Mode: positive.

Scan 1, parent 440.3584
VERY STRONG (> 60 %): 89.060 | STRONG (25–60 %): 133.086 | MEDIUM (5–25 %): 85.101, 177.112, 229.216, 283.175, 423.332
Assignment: Main product ions: 177.112 C8H17O4+, 133.086 C6H13O3+, 89.060 C4H9O2+, 85.101 C6H13+. C22H50NO7+; most likely C22H46O7 as [M+NH4]+. No structure assigned. Class: Organooxygen compounds. Confidence 1.00. tR 10.4 min.
Ranked candidates for C22H46O7 [M+NH4]+: CCCCCCCCCCOCCOCCOCCOCCOCCOCCO, p=0.45; CC(C)CCCCCCCOCCOCCOCCOCCOCCOCCO, p=0.06; something else, p=0.49

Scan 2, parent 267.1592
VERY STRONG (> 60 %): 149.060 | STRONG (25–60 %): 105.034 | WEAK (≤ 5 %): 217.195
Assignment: Fragments: 149.060 C9H9O2+, 105.034 C7H5O+. Ion formula C15H23O4+; adduct and structure open. Confidence 1.00. tR 10.1 min.

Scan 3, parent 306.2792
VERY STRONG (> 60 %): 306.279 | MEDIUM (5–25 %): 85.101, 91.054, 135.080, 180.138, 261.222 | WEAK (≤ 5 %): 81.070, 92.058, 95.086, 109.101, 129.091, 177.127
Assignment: C20H36NO+; most likely C20H35NO as [M+H]+. No structure assigned. Confidence 0.78. tR 9.2 min.

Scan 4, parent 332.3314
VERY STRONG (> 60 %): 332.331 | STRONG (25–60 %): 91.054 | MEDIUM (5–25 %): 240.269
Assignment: Peaks explained: 240.269 C16H34N+, 91.054 C7H7+. Ion formula C23H42N+; adduct and structure open. Confidence 1.00. tR 10.1 min.

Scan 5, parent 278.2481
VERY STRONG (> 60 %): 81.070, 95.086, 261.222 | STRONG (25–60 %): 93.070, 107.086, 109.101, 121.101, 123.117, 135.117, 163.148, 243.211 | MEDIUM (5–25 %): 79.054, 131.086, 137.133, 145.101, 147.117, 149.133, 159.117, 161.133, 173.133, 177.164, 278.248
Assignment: Ion formula C18H32NO+; adduct and structure open. Confidence 0.96. tR 10.4 min.

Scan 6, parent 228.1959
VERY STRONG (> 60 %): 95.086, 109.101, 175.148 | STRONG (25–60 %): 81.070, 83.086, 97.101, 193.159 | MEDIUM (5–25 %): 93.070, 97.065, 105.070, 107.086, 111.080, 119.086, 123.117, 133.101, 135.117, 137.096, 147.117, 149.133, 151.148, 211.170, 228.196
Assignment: Ion formula C13H26NO2+; adduct and structure open. Confidence 1.00. tR 9.4 min.

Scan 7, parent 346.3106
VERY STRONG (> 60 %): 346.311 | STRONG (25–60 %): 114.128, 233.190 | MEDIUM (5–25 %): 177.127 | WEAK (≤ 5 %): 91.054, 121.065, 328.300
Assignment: C23H40NO+; most likely C23H39NO as [M+H]+. No structure assigned. Confidence 0.74. tR 9.5 min.

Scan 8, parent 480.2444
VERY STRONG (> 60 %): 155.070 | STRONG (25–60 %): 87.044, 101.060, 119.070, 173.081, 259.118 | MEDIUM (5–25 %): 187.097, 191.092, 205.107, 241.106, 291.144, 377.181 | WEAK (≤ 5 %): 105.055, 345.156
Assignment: Assigned ions: 259.118 C12H19O6+, 173.081 C8H13O4+, 155.070 C8H11O3+, 119.070 C5H11O3+, 101.060 C5H9O2+, 87.044 C4H7O2+. C21H38NO11+; most likely C21H34O11 as [M+NH4]+. No structure assigned. Confidence 0.94. tR 8.6 min.

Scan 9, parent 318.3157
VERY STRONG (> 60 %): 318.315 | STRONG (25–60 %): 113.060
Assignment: Unassigned. tR 9.3 min.

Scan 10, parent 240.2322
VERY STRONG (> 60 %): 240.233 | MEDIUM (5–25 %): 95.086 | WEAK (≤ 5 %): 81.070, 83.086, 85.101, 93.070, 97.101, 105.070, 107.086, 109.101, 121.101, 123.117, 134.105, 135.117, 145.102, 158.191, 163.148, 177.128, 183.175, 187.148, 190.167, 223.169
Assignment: Ion formula C15H30NO+; adduct and structure open. Confidence 1.00. tR 8.6 min.

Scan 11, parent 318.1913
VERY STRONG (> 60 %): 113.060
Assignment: C15H28NO6+; most likely C15H24O6 as [M+NH4]+. No structure assigned. Confidence 0.89. tR 9.5 min.
Ranked candidates for C15H24O6 [M+NH4]+: 2-[2-(2-prop-2-enoyloxypropoxy)propoxy]propyl prop-2-enoate, C=CC(=O)OCC(C)OCC(C)OCC(C)OC(=O)C=C, p=0.09; C=C(C)C(=O)OCCOCCCOCCOC(=O)C(=C)C, p=0.04; something else, p=0.87

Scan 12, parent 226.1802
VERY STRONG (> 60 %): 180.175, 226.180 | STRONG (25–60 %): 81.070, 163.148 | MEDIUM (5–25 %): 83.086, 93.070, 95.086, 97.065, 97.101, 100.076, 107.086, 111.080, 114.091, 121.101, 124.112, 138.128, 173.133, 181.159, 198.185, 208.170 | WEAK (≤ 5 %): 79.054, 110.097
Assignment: Level 3: related to the [M+H-H2O]+ ion of Brassylic acid, O=C(O)CCCCCCCCCCCC(=O)O, with +HN -O (-0.9840 Da). That gives C13H24NO2+. Most simply O replaced by NH (such as acid to amide), position undetermined. Treat the relationship as a lead only. tR 9.2 min.

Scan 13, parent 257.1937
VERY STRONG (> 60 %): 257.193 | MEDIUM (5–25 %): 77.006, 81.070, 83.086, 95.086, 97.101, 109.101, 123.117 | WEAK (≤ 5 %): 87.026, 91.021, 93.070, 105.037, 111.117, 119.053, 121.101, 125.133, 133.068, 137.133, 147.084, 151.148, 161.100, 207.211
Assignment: Peaks explained: 109.101 C8H13+, 95.086 C7H11+, 81.070 C6H9+. C15H29OS+; most likely C15H28OS as [M+H]+. No structure assigned. Confidence 0.90. tR 10.4 min.

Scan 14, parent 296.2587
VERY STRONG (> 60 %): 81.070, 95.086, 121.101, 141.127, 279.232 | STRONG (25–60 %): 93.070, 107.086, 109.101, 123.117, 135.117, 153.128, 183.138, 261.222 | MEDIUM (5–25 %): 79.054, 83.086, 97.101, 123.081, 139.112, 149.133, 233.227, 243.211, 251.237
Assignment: Ion formula C18H34NO2+; adduct and structure open. Confidence 1.00. tR 10.3 min.

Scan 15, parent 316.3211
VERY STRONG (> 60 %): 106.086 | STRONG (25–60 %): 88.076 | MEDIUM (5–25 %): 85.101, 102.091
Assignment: No confident match or formula. tR 9.5 min.

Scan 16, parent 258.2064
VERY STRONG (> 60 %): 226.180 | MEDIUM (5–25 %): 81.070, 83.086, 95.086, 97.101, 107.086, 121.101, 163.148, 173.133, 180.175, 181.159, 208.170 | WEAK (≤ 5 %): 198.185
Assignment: Fragments: 226.180 C13H24NO2+, 180.175 C12H22N+. Ion formula C14H28NO3+; adduct and structure open. Confidence 1.00. tR 9.2 min.

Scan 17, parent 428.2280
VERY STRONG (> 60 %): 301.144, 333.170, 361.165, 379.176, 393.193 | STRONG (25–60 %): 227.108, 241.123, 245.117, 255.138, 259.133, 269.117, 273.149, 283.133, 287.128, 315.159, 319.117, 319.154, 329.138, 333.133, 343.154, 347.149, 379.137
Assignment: C21H34NO8+; most likely C21H30O8 as [M+NH4]+. No structure assigned. Confidence 0.99. tR 8.5 min.

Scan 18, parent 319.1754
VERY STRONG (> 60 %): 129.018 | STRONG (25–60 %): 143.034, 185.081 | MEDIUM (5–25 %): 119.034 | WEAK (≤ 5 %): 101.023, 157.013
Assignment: C15H27O7+; most likely C15H26O7 as [M+H]+. No structure assigned. Confidence 1.00. tR 9.9 min.
Ranked candidates for C15H26O7 [M+H]+: CCCCOC(=O)CC(O)(CC(=O)OCCCC)C(=O)OC (in silico), p=0.12; CCCCOC(=O)CC(O)(CC(=O)OC)C(=O)OCCCC (in silico), p=0.07; CCCCOC(CC(=O)OC)(CC(=O)OCCC)C(=O)OC, p=0.03; something else, p=0.78

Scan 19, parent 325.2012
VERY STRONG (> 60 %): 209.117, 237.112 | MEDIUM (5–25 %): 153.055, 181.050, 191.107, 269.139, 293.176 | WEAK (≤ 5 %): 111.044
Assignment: Fragment formulas: 237.112 C13H17O4+, 209.117 C12H17O3+. Ion formula probably C18H29O5+. Confidence 0.84. tR 10.2 min.

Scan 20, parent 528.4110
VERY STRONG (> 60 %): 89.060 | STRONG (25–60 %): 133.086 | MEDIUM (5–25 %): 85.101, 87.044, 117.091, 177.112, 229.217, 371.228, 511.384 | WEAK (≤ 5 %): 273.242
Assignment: C26H58NO9+; most likely C26H54O9 as [M+NH4]+. No structure assigned. Confidence 0.99. tR 10.4 min.
Ranked candidates for C26H54O9 [M+NH4]+: CCCCCCCCCCOCCOCCOCCOCCOCCOCCOCCOCCO, p=0.46; CC(C)CCCCCCCOCCOCCOCCOCCOCCOCCOCCOCCO, p=0.05; something else, p=0.49

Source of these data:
Source given for the study: environmental samples
MS platform: Q Exactive
Study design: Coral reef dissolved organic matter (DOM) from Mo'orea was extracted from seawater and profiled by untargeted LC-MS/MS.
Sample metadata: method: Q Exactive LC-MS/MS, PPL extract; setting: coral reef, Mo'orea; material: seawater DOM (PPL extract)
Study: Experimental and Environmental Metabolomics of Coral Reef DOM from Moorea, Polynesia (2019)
